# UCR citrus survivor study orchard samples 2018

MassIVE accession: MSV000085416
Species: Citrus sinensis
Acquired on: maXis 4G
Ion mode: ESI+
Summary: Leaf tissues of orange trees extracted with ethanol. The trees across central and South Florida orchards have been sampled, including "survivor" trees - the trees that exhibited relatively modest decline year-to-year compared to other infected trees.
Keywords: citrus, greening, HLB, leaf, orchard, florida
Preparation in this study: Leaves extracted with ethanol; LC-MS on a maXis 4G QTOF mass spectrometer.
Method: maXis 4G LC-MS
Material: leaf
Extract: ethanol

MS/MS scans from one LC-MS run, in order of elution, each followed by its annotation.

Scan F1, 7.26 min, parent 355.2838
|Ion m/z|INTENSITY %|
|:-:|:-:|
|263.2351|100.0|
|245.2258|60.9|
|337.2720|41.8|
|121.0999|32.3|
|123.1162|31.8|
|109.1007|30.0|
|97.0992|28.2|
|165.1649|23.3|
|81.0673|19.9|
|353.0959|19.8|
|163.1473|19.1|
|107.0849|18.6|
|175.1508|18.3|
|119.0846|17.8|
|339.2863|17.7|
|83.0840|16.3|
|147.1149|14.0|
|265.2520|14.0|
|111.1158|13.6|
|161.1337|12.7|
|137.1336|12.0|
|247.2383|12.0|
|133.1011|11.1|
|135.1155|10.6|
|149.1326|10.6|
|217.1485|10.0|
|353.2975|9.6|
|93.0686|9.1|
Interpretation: Tentative: MG 18:2 (C21H38O4, [M+H]+).
Peak assignments: 93.0686 C7H9+; 107.0849 C8H11+; 109.1007 C8H13+; 111.1158 C8H15+; 119.0846 C9H11+; 121.0999 C9H13+; 123.1162 C9H15+; 133.1011 C10H13+; 135.1155 C10H15+; 149.1326 C11H17+; 163.1473 C12H19+ loss of C9H20O4; 245.2258 C18H29+ loss of C3H10O4; 263.2351 C18H31O+ loss of C3H8O3; 265.2520 C18H33O+ loss of C3H6O3; 337.2720 C21H37O3+ loss of H2O

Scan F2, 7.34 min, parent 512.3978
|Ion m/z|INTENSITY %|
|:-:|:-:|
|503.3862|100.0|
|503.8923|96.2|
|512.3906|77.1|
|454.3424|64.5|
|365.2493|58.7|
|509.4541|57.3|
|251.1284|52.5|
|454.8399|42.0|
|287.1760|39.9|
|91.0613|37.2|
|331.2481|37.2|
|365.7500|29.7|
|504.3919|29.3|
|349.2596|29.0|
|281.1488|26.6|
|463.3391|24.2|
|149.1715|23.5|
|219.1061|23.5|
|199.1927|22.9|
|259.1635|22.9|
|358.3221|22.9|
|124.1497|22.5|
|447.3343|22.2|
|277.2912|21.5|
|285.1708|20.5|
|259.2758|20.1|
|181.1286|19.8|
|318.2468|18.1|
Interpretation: Unassigned.

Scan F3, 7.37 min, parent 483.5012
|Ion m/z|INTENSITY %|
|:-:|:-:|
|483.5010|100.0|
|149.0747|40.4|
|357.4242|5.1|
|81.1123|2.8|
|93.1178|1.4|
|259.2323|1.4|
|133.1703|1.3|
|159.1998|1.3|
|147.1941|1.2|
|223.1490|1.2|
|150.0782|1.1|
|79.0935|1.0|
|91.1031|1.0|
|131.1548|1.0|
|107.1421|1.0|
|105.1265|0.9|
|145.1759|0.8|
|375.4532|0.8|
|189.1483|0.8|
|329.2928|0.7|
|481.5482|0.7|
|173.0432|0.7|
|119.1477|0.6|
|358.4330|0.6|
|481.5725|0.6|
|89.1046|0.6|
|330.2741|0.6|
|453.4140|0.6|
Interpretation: Unknown.

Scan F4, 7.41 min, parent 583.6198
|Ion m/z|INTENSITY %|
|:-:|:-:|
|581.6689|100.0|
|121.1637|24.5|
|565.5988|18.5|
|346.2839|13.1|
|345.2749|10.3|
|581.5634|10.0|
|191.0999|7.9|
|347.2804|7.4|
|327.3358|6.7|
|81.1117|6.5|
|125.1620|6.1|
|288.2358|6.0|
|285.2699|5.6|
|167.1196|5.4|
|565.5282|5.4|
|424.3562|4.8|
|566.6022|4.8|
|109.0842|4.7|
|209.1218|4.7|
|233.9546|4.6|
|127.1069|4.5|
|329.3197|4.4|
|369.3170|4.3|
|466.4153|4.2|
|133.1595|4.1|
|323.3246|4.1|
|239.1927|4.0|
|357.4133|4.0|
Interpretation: Unknown.

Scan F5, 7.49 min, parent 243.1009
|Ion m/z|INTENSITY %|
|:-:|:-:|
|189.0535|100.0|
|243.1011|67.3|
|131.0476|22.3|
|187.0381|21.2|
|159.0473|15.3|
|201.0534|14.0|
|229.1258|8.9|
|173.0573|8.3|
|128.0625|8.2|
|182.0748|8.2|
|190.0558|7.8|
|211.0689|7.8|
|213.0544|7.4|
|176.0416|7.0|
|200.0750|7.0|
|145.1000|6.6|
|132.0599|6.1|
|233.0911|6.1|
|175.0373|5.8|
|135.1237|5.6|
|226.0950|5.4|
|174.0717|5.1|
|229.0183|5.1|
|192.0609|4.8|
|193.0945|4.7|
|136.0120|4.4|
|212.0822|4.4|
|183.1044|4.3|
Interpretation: The ion is C15H15O3+. (p = 1.00).
Chance of each structure: Auraptenol, C=C(C)C(O)Cc1c(OC)ccc2ccc(=O)oc12 as [M+H-H2O]+, p=0.15; Meranzin, COc1ccc2ccc(=O)oc2c1CC(O)C(C)(C)O as [M+H-2H2O]+, p=0.04; not listed, p=0.81
Peak assignments: 131.0476 C9H7O+ loss of C6H8O2; 145.1000 C11H13+ loss of C4H2O3; 175.0373 C10H7O3+ loss of C5H8; 187.0381 C11H7O3+ loss of C4H8; 189.0535 C11H9O3+ loss of C4H6; 201.0534 C12H9O3+ loss of C3H6; 213.0544 C13H9O3+ loss of C2H6; 243.1011 precursor

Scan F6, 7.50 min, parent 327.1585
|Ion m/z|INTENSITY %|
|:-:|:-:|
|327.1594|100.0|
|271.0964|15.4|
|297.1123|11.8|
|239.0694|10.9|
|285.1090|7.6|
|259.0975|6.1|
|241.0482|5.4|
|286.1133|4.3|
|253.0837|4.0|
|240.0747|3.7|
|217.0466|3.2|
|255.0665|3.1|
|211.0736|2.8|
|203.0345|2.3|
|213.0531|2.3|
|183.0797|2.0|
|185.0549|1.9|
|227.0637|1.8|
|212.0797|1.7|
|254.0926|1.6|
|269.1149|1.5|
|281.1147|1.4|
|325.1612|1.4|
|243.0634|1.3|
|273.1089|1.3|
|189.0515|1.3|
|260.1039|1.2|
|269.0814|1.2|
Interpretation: Likely formula C20H22O4 ([M+H]+, ion C20H23O4+). (p = 0.98).
Chance of each structure for C20H22O4 [M+H]+: Dentatin, C=CC(C)(C)c1c2c(c(OC)c3ccc(=O)oc13)C=CC(C)(C)O2, p=0.29; C=CC(C)(C)c1c(OC)c2c(c3ccc(=O)oc13)OC(C)(C)C=C2, p=0.17; not listed, p=0.54
Peak assignments: 183.0797 C13H11O+ loss of C7H12O3; 211.0736 C14H11O2+ loss of C6H12O2; 213.0531 C13H9O3+ loss of C7H14O; 239.0694 C15H11O3+ loss of C5H12O; 241.0482 C14H9O4+ loss of C6H14; 243.0634 C14H11O4+ loss of C6H12; 253.0837 C16H13O3+ loss of C4H10O; 254.0926 C16H14O3+•; 269.1149 C17H17O3+ loss of C3H6O; 271.0964 C16H15O4+ loss of C4H8; 281.1147 C18H17O3+ loss of C2H6O; 297.1123 C18H17O4+ loss of C2H6; 327.1594 precursor

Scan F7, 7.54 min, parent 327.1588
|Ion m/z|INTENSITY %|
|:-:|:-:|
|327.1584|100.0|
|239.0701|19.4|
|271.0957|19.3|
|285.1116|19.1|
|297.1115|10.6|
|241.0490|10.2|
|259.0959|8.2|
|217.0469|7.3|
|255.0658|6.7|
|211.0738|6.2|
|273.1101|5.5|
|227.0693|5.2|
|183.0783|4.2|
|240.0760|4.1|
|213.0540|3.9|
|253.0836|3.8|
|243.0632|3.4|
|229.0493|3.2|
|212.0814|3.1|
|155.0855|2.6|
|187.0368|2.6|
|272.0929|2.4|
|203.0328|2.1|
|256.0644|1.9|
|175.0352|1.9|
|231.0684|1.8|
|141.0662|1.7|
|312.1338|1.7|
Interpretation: The ion is C20H23O4+. (p = 1.00).
Peak assignments: 155.0855 C12H11+ loss of C8H12O4; 203.0328 C11H7O4+ loss of C9H16; 211.0738 C14H11O2+ loss of C6H12O2; 212.0814 C14H12O2+•; 213.0540 C13H9O3+ loss of C7H14O; 227.0693 C14H11O3+ loss of C6H12O; 229.0493 C13H9O4+ loss of C7H14; 239.0701 C15H11O3+ loss of C5H12O; 241.0490 C14H9O4+ loss of C6H14; 243.0632 C14H11O4+ loss of C6H12; 253.0836 C16H13O3+ loss of C4H10O; 259.0959 C15H15O4+ loss of C5H8; 271.0957 C16H15O4+ loss of C4H8; 273.1101 C16H17O4+ loss of C4H6; 285.1116 C17H17O4+ loss of C3H6; 297.1115 C18H17O4+ loss of C2H6; 327.1584 precursor

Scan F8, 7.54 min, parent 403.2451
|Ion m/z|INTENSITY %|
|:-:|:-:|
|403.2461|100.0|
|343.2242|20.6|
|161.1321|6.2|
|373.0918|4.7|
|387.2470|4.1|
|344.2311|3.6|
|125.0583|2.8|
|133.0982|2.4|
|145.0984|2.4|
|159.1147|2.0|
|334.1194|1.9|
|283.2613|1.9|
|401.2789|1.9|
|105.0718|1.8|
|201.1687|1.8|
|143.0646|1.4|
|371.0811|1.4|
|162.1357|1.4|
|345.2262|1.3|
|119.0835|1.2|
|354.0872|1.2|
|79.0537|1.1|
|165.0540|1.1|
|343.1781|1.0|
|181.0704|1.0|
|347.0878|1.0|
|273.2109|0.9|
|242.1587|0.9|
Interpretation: The ion is C22H36NaO5+. (p = 0.91).
Peak assignments: 79.0537 C6H7+; 125.0583 C7H9O2+; 161.1321 C12H17+; 165.0540 C9H9O3+; 283.2613 C18H35O2+ loss of C4HNaO3; 344.2311 C20H33NaO3+•; 403.2461 precursor
